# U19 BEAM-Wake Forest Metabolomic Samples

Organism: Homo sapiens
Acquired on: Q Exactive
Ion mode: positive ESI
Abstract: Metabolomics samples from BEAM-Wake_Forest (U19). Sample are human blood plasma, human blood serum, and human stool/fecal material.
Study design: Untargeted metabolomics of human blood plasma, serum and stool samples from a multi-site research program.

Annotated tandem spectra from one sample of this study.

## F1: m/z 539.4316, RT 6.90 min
111.0442 [1.00] [C6H7O2+]
101.0598 [0.96] [C5H9O2+]
95.0856 [0.93] [C7H11+]
81.0701 [0.89] [C6H9+]
69.0702 [0.85] [C5H9+]
97.1013 [0.72] [C7H13+]
129.0549 [0.61] [C6H9O3+]
83.0857 [0.58] [C6H11+]
67.0546 [0.57] [C5H7+]
109.1014 [0.54] [C8H13+]
55.0547 [0.54] [C4H7+]
121.1014 [0.43] [C9H13+]
57.0704 [0.40] [C4H9+]
200.9527 [0.40]
111.1170 [0.38] [C8H15+]
93.0699 [0.38] [C7H9+]
119.0858 [0.38] [C9H11+]
123.1171 [0.36] [C9H15+]
133.1015 [0.33] [C10H13+]
107.0856 [0.33] [C8H11+]
64.9778 [0.33]
83.0493 [0.31] [C5H7O+]
135.1172 [0.31] [C10H15+]
163.1481 [0.27] [C12H19+]
147.1172 [0.26] [C11H15+]
391.3571 [0.26] [C26H47O2+]
161.1325 [0.25] [C12H17+]
71.0859 [0.25] [C5H11+]
175.1484 [0.24] [C13H19+]
223.1694 [0.24] [C14H23O2+]
343.2640 [0.24]
177.1641 [0.22] [C13H21+]
105.0701 [0.19] [C8H9+]
137.1329 [0.19] [C10H17+]
503.4095 [0.19] [C32H55O4+ (loss of 2 H2O)]
147.0654 [0.19] [C6H11O4+]
Annotation: Ion formula probably C32H59O6+. Another ion of the same compound would help confirm this. (p = 0.65)

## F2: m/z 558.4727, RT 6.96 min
95.0856 [1.00] [C7H11+]
81.0701 [0.98] [C6H9+]
83.0857 [0.95] [C6H11+]
69.0703 [0.95] [C5H9+]
97.1013 [0.93] [C7H13+]
299.2582 [0.80] [C18H35O3+]
189.1642 [0.78] [C14H21+]
109.1014 [0.75] [C8H13+]
281.2477 [0.59] [C18H33O2+]
133.1016 [0.57] [C10H13+]
123.1171 [0.53] [C9H15+]
57.0704 [0.47] [C4H9+]
67.0546 [0.44] [C5H7+]
71.0859 [0.43] [C5H11+]
111.1170 [0.41] [C8H15+]
207.1747 [0.40] [C14H23O+]
263.2371 [0.39] [C18H31O+]
55.0548 [0.38] [C4H7+]
245.2265 [0.35] [C18H29+]
147.1172 [0.35] [C11H15+]
119.0858 [0.35] [C9H11+]
161.1325 [0.30] [C12H17+]
107.0857 [0.28] [C8H11+]
121.1014 [0.26] [C9H13+]
137.0965 [0.26] [C9H13O+]
93.0700 [0.25] [C7H9+]
155.1433 [0.22] [C10H19O+]
149.1327 [0.20] [C11H17+]
105.0700 [0.19] [C8H9+]
165.1641 [0.18] [C12H21+]
135.1171 [0.17] [C10H15+]
141.1278 [0.17] [C9H17O+]
163.1482 [0.17] [C12H19+]
123.0807 [0.16] [C8H11O+]
151.1118 [0.16] [C10H15O+]
137.1329 [0.16] [C10H17+]
Annotation: Ion formula probably C32H64NO6+. (p = 0.50)

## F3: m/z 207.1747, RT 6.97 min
189.1642 [1.00] [C14H21+ (loss of H2O)]
207.1747 [0.98] [C14H23O+ precursor]
133.1015 [0.43] [C10H13+ (loss of C4H10O)]
109.1014 [0.36] [C8H13+ (loss of C6H10O)]
119.0858 [0.34] [C9H11+ (loss of C5H12O)]
81.0701 [0.32] [C6H9+]
95.0855 [0.30] [C7H11+]
107.0857 [0.26] [C8H11+]
147.1172 [0.25] [C11H15+ (loss of C3H8O)]
123.1171 [0.23] [C9H15+ (loss of C5H8O)]
67.0546 [0.23] [C5H7+]
93.0699 [0.21] [C7H9+]
163.1482 [0.20] [C12H19+ (loss of C2H4O)]
121.1014 [0.19] [C9H13+ (loss of C5H10O)]
190.1676 [0.17]
105.0701 [0.17] [C8H9+]
85.0649 [0.13] [C5H9O+]
91.0542 [0.12] [C7H7+]
161.1325 [0.11] [C12H17+ (loss of C2H6O)]
165.1136 [0.10]
57.0704 [0.10] [C4H9+]
149.1324 [0.09] [C11H17+ (loss of C3H6O)]
135.1171 [0.09] [C10H15+ (loss of C4H8O)]
124.0874 [0.07]
73.0651 [0.07] [C4H9O+]
137.0966 [0.07] [C9H13O+ (loss of C5H10)]
123.0805 [0.06] [C8H11O+ (loss of C6H12)]
79.0544 [0.06] [C6H7+]
69.0702 [0.06] [C5H9+]
166.0976 [0.06]
83.0856 [0.06] [C6H11+]
140.0686 [0.06]
71.0859 [0.05] [C5H11+]
151.1120 [0.05] [C10H15O+ (loss of C4H8)]
134.1049 [0.05]
99.0805 [0.04] [C6H11O+]
Annotation: The ion is C14H23O+. (p = 1.00)

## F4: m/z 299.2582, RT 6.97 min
95.0856 [1.00] [C7H11+]
71.0858 [0.95] [C5H11+]
81.0701 [0.94] [C6H9+]
57.0704 [0.73] [C4H9+]
83.0857 [0.72] [C6H11+]
97.1013 [0.71] [C7H13+]
69.0702 [0.67] [C5H9+]
109.1014 [0.53] [C8H13+]
67.0546 [0.45] [C5H7+]
245.2266 [0.43] [C18H29+ (loss of 3 H2O)]
123.1171 [0.41] [C9H15+]
155.1433 [0.40] [C10H19O+]
111.1171 [0.33] [C8H15+]
107.0858 [0.32] [C8H11+]
141.1277 [0.31] [C9H17O+]
133.1014 [0.28] [C10H13+]
184.8894 [0.27]
121.1014 [0.24] [C9H13+]
85.1013 [0.23] [C6H13+]
55.0548 [0.22] [C4H7+]
89.0598 [0.21]
263.2371 [0.21] [C18H31O+ (loss of 2 H2O)]
147.1171 [0.21] [C11H15+]
135.1172 [0.19] [C10H15+]
299.2585 [0.17] [C18H35O3+ precursor]
119.0858 [0.16] [C9H11+]
161.1324 [0.15] [C12H17+]
97.0649 [0.15] [C6H9O+]
281.2476 [0.14] [C18H33O2+ (loss of H2O)]
165.1277 [0.13]
111.0807 [0.12] [C7H11O+]
79.0545 [0.12] [C6H7+]
149.1327 [0.12] [C11H17+]
137.1328 [0.12] [C10H17+]
137.0966 [0.12] [C9H13O+]
253.2533 [0.11] [C17H33O+ (loss of CH2O2)]
Annotation: The ion is C18H35O3+. (p = 1.00)

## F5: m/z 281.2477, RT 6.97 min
95.0856 [1.00] [C7H11+]
83.0857 [1.00] [C6H11+]
69.0702 [1.00] [C5H9+]
81.0701 [0.92] [C6H9+]
57.0704 [0.89] [C4H9+]
71.0859 [0.89] [C5H11+]
97.1013 [0.85] [C7H13+]
109.1014 [0.60] [C8H13+]
135.1172 [0.40] [C10H15+]
55.0548 [0.39] [C4H7+]
67.0546 [0.36] [C5H7+]
149.1327 [0.36] [C11H17+]
107.0857 [0.36] [C8H11+]
111.1170 [0.35] [C8H15+]
85.1013 [0.35] [C6H13+]
123.1171 [0.33] [C9H15+]
121.1014 [0.32] [C9H13+]
93.0700 [0.32] [C7H9+]
245.2262 [0.28] [C18H29+ (loss of 2 H2O)]
247.2420 [0.24]
133.1016 [0.23] [C10H13+]
163.1482 [0.21] [C12H19+]
139.1123 [0.21] [C9H15O+]
97.0649 [0.21] [C6H9O+]
161.1325 [0.19]
111.0806 [0.16] [C7H11O+]
119.0858 [0.16] [C9H11+]
265.2527 [0.16]
147.1172 [0.16] [C11H15+]
137.1331 [0.15] [C10H17+]
263.2370 [0.15] [C18H31O+ (loss of H2O)]
177.1641 [0.15] [C13H21+]
155.1432 [0.13] [C10H19O+]
153.1277 [0.12] [C10H17O+]
141.1279 [0.12] [C9H17O+]
125.0965 [0.12] [C8H13O+]
Annotation: The ion is C18H33O2+. Class: Fatty Acyls. (p = 1.00)

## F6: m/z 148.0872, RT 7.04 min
67.0295 [1.00] [C3H3N2+ (loss of C5H7N)]
148.0872 [0.62] [C8H10N3+ precursor]
107.0605 [0.32] [C6H7N2+ (loss of C2H3N)]
108.0683 [0.30] [C6H8N2+•]
122.0715 [0.22] [C6H8N3+ (loss of C2H2)]
66.0342 [0.15] [C4H4N+ (loss of C4H6N2)]
109.0762 [0.10] [C6H9N2+ (loss of C2HN)]
108.0558 [0.09] [C5H6N3+ (loss of C3H4)]
140.0821 [0.07]
123.9647 [0.05]
124.9680 [0.05]
81.0449 [0.05] [C4H5N2+ (loss of C4H5N)]
125.0712 [0.04]
106.0401 [0.04] [C5H4N3+ (loss of C3H6)]
68.0499 [0.03]
106.9047 [0.03]
Annotation: The ion is C8H10N3+. (p = 1.00)

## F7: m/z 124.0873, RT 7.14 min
124.0872 [1.00] [C6H10N3+ precursor]
83.0605 [0.17] [C4H7N2+ (loss of C2H3N)]
84.0445 [0.09]
82.0527 [0.08]
81.0449 [0.06] [C4H5N2+ (loss of C2H5N)]
107.0605 [0.04] [C6H7N2+ (loss of NH3)]
68.0498 [0.02] [C4H6N+ (loss of C2H4N2)]
56.0500 [0.02] [C3H6N+ (loss of C3H4N2)]
59.0608 [0.02] [C2H7N2+ (loss of C4H3N)]
97.0761 [0.01] [C5H9N2+ (loss of HCN)]
96.0683 [0.01]
82.0653 [0.01] [C5H8N+ (loss of CH2N2)]
109.0762 [0.01]
85.0761 [0.01] [C4H9N2+ (loss of C2HN)]
54.0344 [0.01] [C3H4N+ (loss of C3H6N2)]
95.0605 [0.01] [C5H7N2+ (loss of CH3N)]
70.0655 [0.01] [C4H8N+ (loss of C2H2N2)]
80.0497 [0.01] [C5H6N+ (loss of CH4N2)]
84.0809 [0.01]
Annotation: The ion is C6H10N3+. (p = 1.00)

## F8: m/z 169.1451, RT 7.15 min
111.0919 [1.00] [C6H11N2+ (loss of C2H6N2)]
59.0608 [0.46] [C2H7N2+]
169.1451 [0.32] [C8H17N4+ precursor]
124.0874 [0.30] [C6H10N3+ (loss of C2H7N)]
109.0650 [0.29]
111.0443 [0.26]
98.0714 [0.24] [C4H8N3+ (loss of C4H9N)]
83.0606 [0.24] [C4H7N2+ (loss of C4H10N2)]
110.0715 [0.22] [C5H8N3+ (loss of C3H9N)]
113.1076 [0.18] [C6H13N2+ (loss of C2H4N2)]
123.0808 [0.17]
127.0757 [0.17]
70.0654 [0.16] [C4H8N+ (loss of C4H9N3)]
85.0762 [0.15] [C4H9N2+ (loss of C4H8N2)]
84.0809 [0.15] [C5H10N+ (loss of C3H7N3)]
126.1029 [0.14] [C6H12N3+ (loss of C2H5N)]
100.1121 [0.14] [C6H14N+ (loss of C2H3N3)]
152.1184 [0.13] [C8H14N3+ (loss of NH3)]
72.0811 [0.12] [C4H10N+ (loss of C4H7N3)]
97.0762 [0.11] [C5H9N2+ (loss of C3H8N2)]
125.0713 [0.11]
125.1078 [0.11] [C7H13N2+ (loss of CH4N2)]
109.0763 [0.09] [C6H9N2+ (loss of C2H8N2)]
111.0555 [0.09]
99.0917 [0.09] [C5H11N2+ (loss of C3H6N2)]
128.1184 [0.09] [C6H14N3+ (loss of C2H3N)]
60.0449 [0.09]
56.0500 [0.08] [C3H6N+]
89.0710 [0.07]
81.0700 [0.07] [C6H9+ (loss of C2H8N4)]
151.0756 [0.07]
142.1340 [0.07] [C7H16N3+ (loss of HCN)]
86.0966 [0.07] [C5H12N+ (loss of C3H5N3)]
127.0981 [0.07] [C5H11N4+ (loss of C3H6)]
142.0980 [0.06]
114.1028 [0.06] [C5H12N3+ (loss of C3H5N)]
Annotation: Ion C8H17N4+, likely [M+H]+ of C8H16N4; structure open. (p = 0.81)

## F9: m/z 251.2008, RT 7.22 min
81.0701 [1.00] [C6H9+]
67.0546 [0.81] [C5H7+]
95.0856 [0.61] [C7H11+]
251.2006 [0.37] [C16H27O2+ precursor]
121.1015 [0.33] [C9H13+]
135.1172 [0.32] [C10H15+]
109.1014 [0.30] [C8H13+]
123.1171 [0.28] [C9H15+]
93.0700 [0.24] [C7H9+]
184.8894 [0.22]
163.1119 [0.20] [C11H15O+ (loss of C5H12O)]
107.0857 [0.19] [C8H11+]
137.1330 [0.17] [C10H17+]
181.1225 [0.15] [C11H17O2+ (loss of C5H10)]
149.1327 [0.14] [C11H17+]
215.1798 [0.13] [C16H23+ (loss of 2 H2O)]
79.0545 [0.12] [C6H7+]
145.1017 [0.12]
195.1387 [0.11] [C12H19O2+ (loss of C4H8)]
149.0964 [0.11] [C10H13O+]
119.0857 [0.10] [C9H11+]
159.1169 [0.10]
131.0860 [0.09] [C10H11+]
69.0702 [0.09] [C5H9+]
85.0651 [0.09] [C5H9O+]
177.1277 [0.08] [C12H17O+ (loss of C4H10O)]
82.0735 [0.08]
123.0420 [0.07]
167.1069 [0.07] [C10H15O2+ (loss of C6H12)]
83.0858 [0.07] [C6H11+]
191.1798 [0.07] [C14H23+ (loss of C2H4O2)]
233.1902 [0.06] [C16H25O+ (loss of H2O)]
193.0842 [0.06]
133.1016 [0.06] [C10H13+]
68.0580 [0.05]
96.0890 [0.04]
Annotation: The ion is C16H27O2+. (p = 1.00)

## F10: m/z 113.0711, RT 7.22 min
83.0606 [1.00] [C4H7N2+ (loss of CH2O)]
70.0655 [0.39] [C4H8N+ (loss of HNCO)]
96.0809 [0.19]
113.0712 [0.17] [C5H9N2O+ precursor]
71.0607 [0.16] [C3H7N2+ (loss of C2H2O)]
54.0344 [0.15] [C3H4N+ (loss of C2H5NO)]
95.0605 [0.15] [C5H7N2+ (loss of H2O)]
97.0762 [0.13]
72.0811 [0.09]
85.0761 [0.07] [C4H9N2+ (loss of CO)]
56.0500 [0.07] [C3H6N+ (loss of C2H3NO)]
68.0499 [0.06] [C4H6N+ (loss of CH3NO)]
84.0639 [0.05]
58.0656 [0.04]
89.0021 [0.03]
71.0688 [0.03]
72.0447 [0.03]
Annotation: The ion is C5H9N2O+. (p = 1.00)

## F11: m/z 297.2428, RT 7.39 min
81.0701 [1.00] [C6H9+]
279.2326 [0.87] [C18H31O2+ (loss of H2O)]
95.0856 [0.73] [C7H11+]
184.8895 [0.64]
69.0702 [0.43] [C5H9+]
67.0546 [0.42] [C5H7+]
97.1013 [0.39] [C7H13+]
109.1013 [0.35] [C8H13+]
271.1449 [0.34]
91.8877 [0.26]
107.0857 [0.25] [C8H11+]
57.0704 [0.24] [C4H9+]
123.1170 [0.23] [C9H15+]
175.0971 [0.21]
121.1014 [0.20] [C9H13+]
93.0700 [0.20] [C7H9+]
137.1327 [0.19] [C10H17+]
91.8903 [0.18]
83.0857 [0.17] [C6H11+]
133.1014 [0.16] [C10H13+]
172.1065 [0.16]
55.0549 [0.15] [C4H7+]
216.2259 [0.15]
297.2434 [0.13] [C18H33O3+ precursor]
261.2227 [0.13] [C18H29O+ (loss of 2 H2O)]
123.0805 [0.13] [C8H11O+]
203.1797 [0.13] [C15H23+ (loss of C3H10O3)]
195.1004 [0.13]
187.1493 [0.13]
69.0531 [0.13]
103.0339 [0.12]
68.0579 [0.12]
214.7952 [0.12]
105.9929 [0.12]
73.1082 [0.11]
53.0821 [0.10]
Annotation: The ion is C18H33O3+. (p = 1.00)

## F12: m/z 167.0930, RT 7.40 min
125.0826 [1.00] [C5H9N4+ (loss of C2H2O)]
124.0873 [0.16] [C6H10N3+ (loss of HNCO)]
167.0930 [0.12] [C7H11N4O+ precursor]
109.0763 [0.09] [C6H9N2+ (loss of CH2N2O)]
150.1028 [0.08]
111.0919 [0.07] [C6H11N2+ (loss of CN2O)]
126.0858 [0.07]
59.0609 [0.05] [C2H7N2+]
126.1030 [0.04]
85.0762 [0.04]
83.0606 [0.04]
122.0715 [0.03]
70.0655 [0.03]
Annotation: Ion C7H11N4O+, likely [M+H]+ of C7H10N4O; structure open. (p = 0.94).
Ranked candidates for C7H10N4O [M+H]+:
- CC(=O)Nc1nc(C)nc(C)n1 (in silico): 0.06
- CC(=O)Nc1nnc(C)c(C)n1 (in silico): 0.05
- N-[6-(methylamino)pyrimidin-4-yl]acetamide, CNc1cc(NC(C)=O)ncn1: 0.04
- not listed: 0.85

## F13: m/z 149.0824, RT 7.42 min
67.0294 [1.00] [C3H3N2+ (loss of C4H6N2)]
149.0824 [0.18] [C7H9N4+ precursor]
108.0683 [0.13] [C6H8N2+•]
107.0605 [0.10] [C6H7N2+ (loss of CH2N2)]
109.0762 [0.09] [C6H9N2+ (loss of CN2)]
122.0715 [0.07] [C6H8N3+ (loss of HCN)]
108.0558 [0.05] [C5H6N3+ (loss of C2H3N)]
66.0342 [0.05] [C4H4N+ (loss of C3H5N3)]
111.0793 [0.04]
110.0715 [0.03]
109.0637 [0.03]
68.0498 [0.03]
Annotation: The ion is C7H9N4+. (p = 1.00)

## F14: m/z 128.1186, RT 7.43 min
111.0919 [1.00] [C6H11N2+ (loss of NH3)]
70.0655 [0.55] [C4H8N+ (loss of C2H6N2)]
85.0762 [0.38] [C4H9N2+ (loss of C2H5N)]
59.0609 [0.20] [C2H7N2+ (loss of C4H7N)]
128.1185 [0.15] [C6H14N3+ precursor]
60.0449 [0.10]
83.0605 [0.07] [C4H7N2+ (loss of C2H7N)]
112.0952 [0.06]
Annotation: The ion is C6H14N3+. (p = 1.00).
Ranked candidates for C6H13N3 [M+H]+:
- 2-(2-methyl-4,5-dihydroimidazol-1-yl)ethanamine, CC1=NCCN1CCN: 0.10
- not listed: 0.90

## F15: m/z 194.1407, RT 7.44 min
136.0874 [1.00] [C7H10N3+ (loss of C2H6N2)]
194.1406 [0.97] [C9H16N5+ precursor]
111.0919 [0.89] [C6H11N2+ (loss of C3H5N3)]
153.1137 [0.79] [C7H13N4+ (loss of C2H3N)]
112.0871 [0.74] [C5H10N3+ (loss of C4H6N2)]
151.0981 [0.65] [C7H11N4+ (loss of C2H5N)]
110.0715 [0.61] [C5H8N3+ (loss of C4H8N2)]
70.0655 [0.59] [C4H8N+]
177.1140 [0.46]
85.0761 [0.43] [C4H9N2+]
97.0762 [0.40] [C5H9N2+ (loss of C4H7N3)]
124.0871 [0.40] [C6H10N3+ (loss of C3H6N2)]
59.0609 [0.39] [C2H7N2+]
109.0762 [0.38] [C6H9N2+ (loss of C3H7N3)]
150.1028 [0.37] [C8H12N3+ (loss of CH4N2)]
83.0606 [0.36] [C4H7N2+]
138.1029 [0.34] [C7H12N3+ (loss of C2H4N2)]
152.1187 [0.24] [C8H14N3+ (loss of CH2N2)]
137.1077 [0.23] [C8H13N2+ (loss of CH3N3)]
95.0604 [0.23] [C5H7N2+ (loss of C4H9N3)]
179.1293 [0.23]
137.0827 [0.22] [C6H9N4+ (loss of C3H7N)]
68.0499 [0.21] [C4H6N+]
81.0449 [0.20] [C4H5N2+]
114.1029 [0.20] [C5H12N3+ (loss of C4H4N2)]
72.0811 [0.19] [C4H10N+]
56.0500 [0.18] [C3H6N+]
84.0809 [0.18] [C5H10N+]
178.1341 [0.18]
126.1029 [0.16] [C6H12N3+ (loss of C3H4N2)]
152.0821 [0.16]
149.0825 [0.15] [C7H9N4+ (loss of C2H7N)]
125.0825 [0.15] [C5H9N4+ (loss of C4H7N)]
108.0557 [0.14] [C5H6N3+ (loss of C4H10N2)]
87.0918 [0.14] [C4H11N2+]
98.0715 [0.13] [C4H8N3+ (loss of C5H8N2)]
Annotation: The ion is C9H16N5+. (p = 0.99)

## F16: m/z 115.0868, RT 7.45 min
70.0655 [1.00] [C4H8N+ (loss of CH3NO)]
73.0763 [0.63] [C3H9N2+ (loss of C2H2O)]
72.0811 [0.54] [C4H10N+ (loss of HNCO)]
97.0762 [0.38] [C5H9N2+ (loss of H2O)]
98.0966 [0.27]
56.0500 [0.25] [C3H6N+ (loss of C2H5NO)]
115.0868 [0.20] [C5H11N2O+ precursor]
71.0607 [0.13] [C3H7N2+ (loss of C2H4O)]
58.0656 [0.10] [C3H8N+ (loss of C2H3NO)]
74.0603 [0.09] [C3H8NO+ (loss of C2H3N)]
59.0609 [0.09] [C2H7N2+ (loss of C3H4O)]
98.0602 [0.09] [C5H8NO+ (loss of NH3)]
59.0371 [0.09]
60.0449 [0.08] [C2H6NO+ (loss of C3H5N)]
55.0548 [0.08] [C4H7+ (loss of CH4N2O)]
84.0640 [0.08]
74.0966 [0.06]
87.0918 [0.06] [C4H11N2+ (loss of CO)]
75.0556 [0.05] [C2H7N2O+ (loss of C3H4)]
67.0295 [0.05] [C3H3N2+ (loss of C2H8O)]
99.0918 [0.05]
71.0688 [0.04]
75.0107 [0.04]
69.0703 [0.03]
83.0606 [0.03]
Annotation: Ion C5H11N2O+, likely [M+H]+ of C5H10N2O; structure open. (p = 0.91)

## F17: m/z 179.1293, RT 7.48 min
137.0826 [1.00] [C6H9N4+ (loss of C3H6)]
95.0605 [0.28] [C5H7N2+ (loss of C4H8N2)]
179.1295 [0.13] [C9H15N4+ precursor]
138.1030 [0.12] [C7H12N3+ (loss of C2H3N)]
136.0872 [0.08] [C7H10N3+ (loss of C2H5N)]
97.0761 [0.08] [C5H9N2+ (loss of C4H6N2)]
139.0983 [0.08] [C6H11N4+ (loss of C3H4)]
110.0715 [0.07] [C5H8N3+ (loss of C4H7N)]
138.0859 [0.07]
122.0715 [0.06] [C6H8N3+ (loss of C3H7N)]
120.0559 [0.06] [C6H6N3+ (loss of C3H9N)]
96.0557 [0.06] [C4H6N3+ (loss of C5H9N)]
68.0499 [0.06] [C4H6N+]
111.0919 [0.05] [C6H11N2+ (loss of C3H4N2)]
112.0872 [0.05] [C5H10N3+ (loss of C4H5N)]
161.0822 [0.05]
116.9722 [0.05]
138.0667 [0.04]
81.0450 [0.04]
70.0654 [0.04]
123.0806 [0.03]
123.0920 [0.03]
164.1184 [0.03]
59.0609 [0.03]
Annotation: The ion is C9H15N4+. (p = 1.00)

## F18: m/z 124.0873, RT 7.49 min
124.0873 [1.00] [C6H10N3+ precursor]
83.0605 [0.36] [C4H7N2+ (loss of C2H3N)]
82.0527 [0.21]
81.0449 [0.17] [C4H5N2+ (loss of C2H5N)]
107.0606 [0.05] [C6H7N2+ (loss of NH3)]
84.0446 [0.03]
54.0344 [0.03] [C3H4N+ (loss of C3H6N2)]
56.0500 [0.02] [C3H6N+ (loss of C3H4N2)]
68.0499 [0.02] [C4H6N+ (loss of C2H4N2)]
96.0683 [0.02]
97.0762 [0.02] [C5H9N2+ (loss of HCN)]
95.0604 [0.02] [C5H7N2+ (loss of CH3N)]
59.0609 [0.01]
85.0761 [0.01]
70.0655 [0.01]
Annotation: The ion is C6H10N3+. (p = 1.00)
